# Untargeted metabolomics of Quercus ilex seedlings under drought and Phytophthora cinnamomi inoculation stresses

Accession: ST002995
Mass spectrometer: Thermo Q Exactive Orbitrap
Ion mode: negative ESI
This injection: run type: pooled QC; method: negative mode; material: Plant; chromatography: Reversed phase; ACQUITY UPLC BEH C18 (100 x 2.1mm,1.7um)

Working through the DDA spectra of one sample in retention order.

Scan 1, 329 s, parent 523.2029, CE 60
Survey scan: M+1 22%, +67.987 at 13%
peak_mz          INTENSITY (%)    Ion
59.0139          97               C2H3O2-
68.9957          9
71.0140          52               C3H3O2-
78.9589          8
81.0710          12               C6H9-
85.0297          6                C4H5O2-
89.0246          76               C3H5O3-
101.0247         26               C4H5O3-
113.0243         6                C5H5O3-
125.0249         15               C6H5O3-
131.0345         30               C5H7O4-
139.1131         19               C9H15O-
149.0458         26               C5H9O5-
183.1028         100              C10H15O3-
191.0556         8                C7H11O6-
421.1034         7
428.1570         7
439.7993         7
Call: Likely formula C21H34O12 ([M+HCOO]-, ion C22H35O14-).
Structure candidates for C21H34O12 [M+HCOO]-, most likely first: CC(C)(O)C1CC=C(C(=O)OC2OC(COC3OCC(O)C(O)C3O)C(O)C(O)C2O)CC1 (12%) | C=CC(C)(O)CCC=C(C)C(=O)OC1OC(COC2OCC(O)C(O)C2O)C(O)C(O)C1O (in silico) (3%) | none of these (85%)

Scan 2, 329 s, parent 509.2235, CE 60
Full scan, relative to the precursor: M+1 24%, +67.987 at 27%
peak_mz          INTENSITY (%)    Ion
57.0346          7                C3H5O-
59.0140          56               C2H3O2-
71.0139          61               C3H3O2-
73.0295          26               C3H5O2-
83.0139          11               C4H3O2-
85.0296          30               C4H5O2-
89.0244          18               C3H5O3-
99.0089          7                C4H3O3-
101.0245         40               C4H5O3-
113.0246         16               C5H5O3-
125.0248         4                C6H5O3-
135.0669         4                C5H11O4-
161.0461         33               C6H9O5-
183.1027         30               C10H15O3-
297.1202         24               C11H21O9-
331.1381         4
331.1765         47               C16H27O7- (C6H10O6 lost)
347.1496         7                C19H23O6- (C3H14O7 lost)
463.2199         100              C21H35O11- (CH2O2 lost)
464.2230         11
Call: The ion is C22H37O13-. Class: Prenol lipids.

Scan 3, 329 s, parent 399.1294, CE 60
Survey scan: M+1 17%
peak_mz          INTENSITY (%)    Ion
59.0138          15               C2H3O2-
67.0190          7                C4H3O-
68.9986          6                C3HO2-
71.0139          24               C3H3O2-
85.0296          23               C4H5O2-
87.0089          9                C3H3O3-
91.0554          100              C7H7-
92.0587          7
109.0290         6                C6H5O2-
113.0246         24               C5H5O3-
115.0044         5                C4H3O4-
117.0347         21               C8H5O-
127.0049         5
135.0456         15               C8H7O2-
194.2247         5
198.2525         6
281.0883         21               C10H17O9- (C8H6O lost)
332.2289         7
344.9022         6
350.1319         7
355.7594         6
356.0882         7
Call: The ion is C18H23O10-.

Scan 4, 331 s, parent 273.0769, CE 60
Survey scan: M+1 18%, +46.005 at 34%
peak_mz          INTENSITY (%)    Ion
69.0347          6                C4H5O-
83.0140          17               C4H3O2- (C11H10O3 lost)
109.0296         8                C6H5O2- (C9H8O3 lost)
125.0245         5                C6H5O3- (C9H8O2 lost)
134.0375         14               C8H6O2-•
135.0453         100              C8H7O2- (C7H6O3 lost)
137.0246         47               C7H5O3- (C8H8O2 lost)
Call: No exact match. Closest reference: a known compound, O=C1c2cc(O)cc(O)c2OCC1c1ccc(O)c(O)c1 ([M-H]- 287.0561), shifted by -13.9793 (+H2 -O). That gives C15H14O5 ([M-H]-). Likely change: a carbonyl reduced to CH2. The scaffold is a hypothesis.

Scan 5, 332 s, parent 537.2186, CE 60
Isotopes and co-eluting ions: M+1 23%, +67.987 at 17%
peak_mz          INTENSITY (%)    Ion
55.0187          7                C3H3O-
57.0345          11               C3H5O-
59.0139          67               C2H3O2-
59.9095          5
69.0346          10               C4H5O-
70.0128          6
71.0140          42               C3H3O2-
73.0295          11               C3H5O2-
78.9591          17
83.0138          5                C4H3O2-
85.0298          8                C4H5O2-
89.0245          24               C3H5O3-
101.0244         25               C4H5O3-
113.0244         15               C5H5O3-
119.0353         11               C4H7O4-
139.1130         18               C9H15O-
155.1053         7
159.8759         7
163.0621         20               C6H11O5-
179.0565         17               C6H11O6-
183.1030         100              C10H15O3-
225.1137         9                C12H17O4-
287.9613         8
325.1143         50               C12H21O10-
524.9443         9
Call: The ion is C23H37O14-.

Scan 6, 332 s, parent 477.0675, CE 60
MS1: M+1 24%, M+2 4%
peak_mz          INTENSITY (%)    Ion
125.0242         9                C6H5O3-
131.0143         6
132.0217         7
159.0088         5
160.0166         7
169.0140         7                C7H5O5-
172.0168         6
187.0035         12
214.9989         12
216.0062         11
242.9938         23
270.9886         47
298.9827         22
299.9913         100
300.9955         7
314.0077         11
315.0151         81
316.0195         4
477.0681         15               C21H17O13- (precursor)
Call: Likely formula C21H18O13 ([M-H]-, ion C21H17O13-).
Structure candidates for C21H18O13 [M-H]-, most likely first: Stachyanthuside A, COc1c(O)cc2c(=O)oc3c(O)c(OC4OC(CO)C(O)C(O)C4O)cc4c(=O)oc1c2c34 (7%) | COc1c(O)cc2c(=O)oc3c(OC4OC(CO)C(O)C(O)C4O)c(O)cc4c(=O)oc1c2c34 (in silico) (6%) | none of these (87%)

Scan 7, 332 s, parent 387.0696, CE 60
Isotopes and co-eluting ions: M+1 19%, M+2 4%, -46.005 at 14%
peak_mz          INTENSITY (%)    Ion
68.9958          100              CF3-
112.9857         35               C2F3O2-
Call: The ion is C17H14F3O7-. This ion alone may not settle the call.

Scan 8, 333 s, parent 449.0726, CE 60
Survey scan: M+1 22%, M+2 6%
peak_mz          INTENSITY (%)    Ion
65.0032          4
124.0168         8
135.0454         5
151.0038         5
164.0117         4
203.0353         5
214.0273         8
242.0228         8
243.0304         9                C13H7O5-
245.0094         4
259.0256         13               C13H7O6- (C7H10O6 lost)
270.9894         5
271.0250         39
273.0040         4
287.0201         26
316.0227         100              C15H8O8-•
316.0603         4
317.0287         13
345.1346         5
449.0773         9                C20H17O12- (precursor)
Call: Tentative: Myricetin-3-O-xyloside (C20H18O12, [M-H]-), O=c1c(OC2OCC(O)C(O)C2O)c(-c2cc(O)c(O)c(O)c2)oc2cc(O)cc(O)c12, or a close isomer. (Phenylpropanoids and polyketides / Flavonoids)

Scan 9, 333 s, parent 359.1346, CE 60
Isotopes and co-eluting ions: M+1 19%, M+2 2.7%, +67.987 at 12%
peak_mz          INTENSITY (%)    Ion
55.0188          12               C3H3O-
59.0139          43               C2H3O2-
69.0346          8                C4H5O-
71.0139          11               C3H3O2-
71.0503          6                C4H7O-
73.0294          13               C3H5O2-
78.9593          6
85.0292          6                C4H5O2-
86.0007          4
87.0452          62               C4H7O2-
95.0500          5                C6H7O-
97.0296          22               C5H5O2-
101.0247         5                C4H5O3-
123.0453         6                C7H7O2-
133.1026         8                C10H13-
135.0818         18               C9H11O-
153.0924         100              C9H13O2-
160.0407         46
179.0712         12               C10H11O3- (C6H12O6 lost)
195.1025         11               C11H15O3- (C5H8O6 lost)
197.0821         56               C10H13O4- (C6H10O5 lost)
202.8540         5
219.0541         12
239.0928         48               C12H15O5- (C4H8O4 lost)
341.1143         9
Call: Likely formula C16H24O9 ([M-H]-, ion C16H23O9-).

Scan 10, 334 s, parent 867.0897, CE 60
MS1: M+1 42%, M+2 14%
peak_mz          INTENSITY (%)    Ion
132.0218         15
144.0219         10
145.0295         5                C9H5O2-
160.0170         10
172.0168         9
188.0123         6
199.0038         4
200.0116         7
216.0066         12
228.0066         5
242.9934         4
244.0014         9
271.9965         5
299.9915         95
300.9991         100
302.0027         8
433.0418         94               C19H13O12-
434.0452         12
Call: The ion is C38H27O24-.

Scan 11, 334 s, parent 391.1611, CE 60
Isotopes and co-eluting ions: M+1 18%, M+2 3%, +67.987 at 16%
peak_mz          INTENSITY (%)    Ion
59.0139          11               C2H3O2-
71.0138          7                C3H3O2-
183.1028         100              C10H15O3-
Call: Likely formula C16H26O8 ([M+HCOO]-, ion C17H27O10-).
Structure candidates for C16H26O8 [M+HCOO]-, most likely first: CC(=CCO)CCC=C(C)C(=O)OC1OC(CO)C(O)C(O)C1O (7%) | CC(=CCCC(C)=CC(=O)OC1OC(CO)C(O)C(O)C1O)CO (in silico) (5%) | none of these (88%)

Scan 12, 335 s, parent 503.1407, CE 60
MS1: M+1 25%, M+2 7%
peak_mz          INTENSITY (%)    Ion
59.0140          25               C2H3O2-
67.0189          5                C4H3O-
68.9958          19
69.0345          6                C4H5O-
71.0139          9                C3H3O2-
73.0296          22               C3H5O2-
79.0190          7                C5H3O-
83.0139          11               C4H3O2-
85.0660          50               C5H9O-
95.0140          5                C5H3O2-
97.0294          5                C5H5O2-
107.0140         20
112.9859         9
113.0608         9                C6H9O2-
115.0402         8                C5H7O3-
123.0088         29
124.0168         24               C6H4O3-•
125.0245         73               C6H5O3-
141.0195         5                C6H5O4-
151.0036         24
169.0145         100              C7H5O5-
183.0298         18               C8H7O5-
211.0250         14               C9H7O6-
313.0573         12               C13H13O9- (C8H14O5 lost)
331.0668         13               C13H15O10- (C8H12O4 lost)
345.0827         8                C14H17O10- (C7H10O4 lost)
373.0784         28               C15H17O11- (C6H10O3 lost)
503.1401         7                C21H27O14- (precursor)
Call: The ion is C21H27O14-.

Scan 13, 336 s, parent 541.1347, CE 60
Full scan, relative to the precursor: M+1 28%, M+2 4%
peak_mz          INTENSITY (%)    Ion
61.9884          5
68.9958          17
69.0349          5                C4H5O-
78.0111          9
79.0191          5                C5H3O-
95.0138          7                C5H3O2-
97.0297          8                C5H5O2-
107.0139         43
117.0343         4                C8H5O-
123.0089         23
124.0167         41               C6H4O3-•
125.0247         100              C6H5O3-
143.0503         14               C10H7O-
149.0243         6                C8H5O3-
150.0330         7
151.0040         8
165.0557         6                C9H9O3-
169.0144         83               C7H5O5-
183.0816         6                C13H11O-
185.0609         15               C12H9O2-
227.0718         57               C14H11O3-
255.0678         5
313.0569         71               C13H13O9-
314.0588         5
346.2919         5
463.1798         4
493.1896         5
541.1359         93               C27H25O12- (precursor)
Call: The ion is C27H25O12-. Class: Stilbenes.

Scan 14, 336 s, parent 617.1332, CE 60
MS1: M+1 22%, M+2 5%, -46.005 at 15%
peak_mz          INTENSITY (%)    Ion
59.0138          30               C2H3O2-
68.9959          91               CF3-
71.0138          14               C3H3O2-
73.0294          18               C3H5O2-
78.9592          19
83.0140          14               C4H3O2-
85.0661          48               C5H9O-
96.9697          11
101.0245         8                C4H5O3-
107.0143         36
112.9857         22               C2F3O2-
123.0088         57
124.0164         25               C6H4O3-•
125.0244         63               C6H5O3-
143.8730         7
151.0042         27
153.0200         7
169.0144         100              C7H5O5-
183.0296         19               C8H7O5-
211.0257         12
227.7607         8
273.3265         8
313.0579         13               C10H14FO10-
345.0823         18               C14H17O10-
373.0773         61               C15H17O11-
432.7853         8
503.1374         43
Call: The ion is C23H28F3O16-. This ion alone may not settle the call.

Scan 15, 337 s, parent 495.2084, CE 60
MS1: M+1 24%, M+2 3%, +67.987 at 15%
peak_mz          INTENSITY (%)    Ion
59.0140          40               C2H3O2-
69.0346          6                C4H5O-
71.0139          26               C3H3O2-
73.0296          5                C3H5O2-
85.0296          7                C4H5O2-
89.0244          15               C3H5O3-
101.0246         13               C4H5O3-
113.0246         5                C5H5O3-
119.0352         5                C4H7O4-
121.0507         13               C4H9O4-
123.0457         6                C7H7O2-
139.1130         24               C9H15O-
155.1086         6                C9H15O2-
161.0460         8                C6H9O5-
183.1029         100              C10H15O3-
219.0655         5                C12H11O4-
283.1035         30               C10H19O9-
457.0890         4
Call: The ion is C21H35O13-.

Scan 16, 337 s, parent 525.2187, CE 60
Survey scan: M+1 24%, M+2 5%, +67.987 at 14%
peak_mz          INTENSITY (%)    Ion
57.0346          39               C3H5O-
59.0139          100              C2H3O2-
68.9958          10
69.0346          6                C4H5O-
71.0139          68               C3H3O2-
73.0294          11               C3H5O2-
83.0138          4                C4H3O2-
85.0295          8                C4H5O2-
87.0087          7                C3H3O3-
89.0245          96               C3H5O3-
97.0294          7                C5H5O2-
100.9334         4
101.0246         25               C4H5O3-
113.0247         12               C5H5O3-
119.0354         6                C4H7O4-
125.0245         17               C6H5O3-
125.0968         5                C8H13O-
131.0354         18               C5H7O4-
149.0457         29               C5H9O5-
183.1029         17               C10H15O3-
185.1186         94               C10H17O3-
191.0564         11               C7H11O6-
233.0663         4                C9H13O7-
293.0882         9                C11H17O9-
313.1156         5
337.1678         4
Call: Likely formula C21H36O12 ([M+HCOO]-, ion C22H37O14-).

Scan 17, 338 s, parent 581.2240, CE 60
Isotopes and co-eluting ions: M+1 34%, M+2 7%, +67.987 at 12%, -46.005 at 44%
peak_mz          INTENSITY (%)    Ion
59.0139          89               C2H3O2-
68.9959          7
71.0138          10               C3H3O2-
73.0296          9                C3H5O2-
85.0296          8                C4H5O2-
89.0245          10               C3H5O3-
99.9259          6
100.9340         7
101.0244         8                C4H5O3-
159.0459         8                C10H7O2-
172.0535         7
255.0664         7                C15H11O4-
279.0667         9                C17H11O4-
283.0642         8
295.0604         9
311.0934         7                C18H15O5-
326.0801         12               C18H14O6-•
341.1021         15
343.1194         10               C19H19O6-
356.1283         12
359.1148         11               C19H19O7-
371.1504         36               C21H23O6-
374.1389         14
389.1609         75               C21H25O7- (C7H12O6 lost)
390.1655         10
505.1722         21               C25H29O11- (C3H8O2 lost)
535.2195         100              C27H35O11- (CH2O2 lost)
536.2212         12
Call: The ion is C28H37O13-.

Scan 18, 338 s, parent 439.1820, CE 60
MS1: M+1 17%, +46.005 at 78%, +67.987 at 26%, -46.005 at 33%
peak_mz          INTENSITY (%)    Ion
59.0139          100              C2H3O2-
71.0139          54               C3H3O2-
73.0295          19               C3H5O2-
85.0297          7                C4H5O2-
89.0245          64               C3H5O3-
99.0088          20               C4H3O3-
101.0245         28               C4H5O3-
113.0246         9                C5H5O3-
119.0351         8                C4H7O4-
131.0347         10               C5H7O4-
149.0457         28               C5H9O5-
191.0569         12               C7H11O6-
393.1786         9
Call: The ion is C18H31O12-.

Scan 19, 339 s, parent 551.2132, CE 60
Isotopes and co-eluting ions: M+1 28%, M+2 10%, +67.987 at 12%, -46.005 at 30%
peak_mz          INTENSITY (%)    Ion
59.0139          51               C2H3O2-
71.0138          11               C3H3O2-
73.0296          9                C3H5O2-
108.0220         8
109.0297         16               C6H5O2-
117.0348         82               C8H5O-
119.0504         13               C8H7O-
137.0247         10               C7H5O3-
145.0297         100              C9H5O2-
159.0454         8                C10H7O2-
163.0404         10               C9H7O3-
165.0197         22               C8H5O4-
172.0535         7
173.0613         6                C11H9O2-
183.1030         8                C10H15O3-
195.0667         8                C10H11O4-
241.0514         11               C14H9O4-
267.0668         7                C16H11O4-
295.0978         7                C18H15O4-
307.0820         22               C15H15O7-
311.0937         7                C18H15O5-
313.1091         10               C18H17O5-
341.1405         20               C20H21O5-
344.1261         8
359.1506         47               C20H23O6- (C7H12O6 lost)
503.1577         8                C25H27O11- (C2H8O lost)
505.2086         84               C26H33O10- (CH2O2 lost)
506.2106         8
Call: The ion is C27H35O12-.

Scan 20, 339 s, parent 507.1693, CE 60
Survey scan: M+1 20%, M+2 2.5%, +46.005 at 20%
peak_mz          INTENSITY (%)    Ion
68.9958          100              CH2NaO2-
112.9858         50               C2H2NaO4-
Call: The ion is C19H32NaO14-. This ion alone may not settle the call.

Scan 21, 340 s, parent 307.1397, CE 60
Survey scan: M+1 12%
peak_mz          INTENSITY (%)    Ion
59.0139          100              C2H3O2-
63.9949          6
64.0284          6
71.0139          39               C3H3O2-
72.9930          8                C2HO3-
75.9743          9
78.9592          13
85.0297          8                C4H5O2-
89.0245          17               C3H5O3-
99.0816          40               C6H11O-
101.0244         25               C4H5O3-
119.0351         13               C4H7O4- (C9H16O4 lost)
145.0872         83               C7H13O3- (C6H10O5 lost)
170.9459         8
216.1184         8
307.1397         79               C13H23O8- (precursor)
Call: The ion is C13H23O8-. Class: Fatty Acyls.

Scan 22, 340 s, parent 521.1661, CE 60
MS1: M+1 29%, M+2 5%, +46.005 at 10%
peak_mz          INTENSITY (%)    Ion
59.0138          5                C2H3O2-
78.9591          10
96.9695          5
117.0347         74               C8H5O-
119.0503         14               C8H7O-
145.0296         100              C9H5O2-
149.0243         7                C8H5O3-
150.0322         18               C8H6O3-•
153.0921         5                C9H13O2-
163.0410         10               C9H7O3-
165.0555         8                C9H9O3-
307.0831         20               C15H15O7-
473.1453         7                C24H25O10- (CH4O2 lost)
Call: Likely formula C25H30O12 ([M-H]-, ion C25H29O12-).
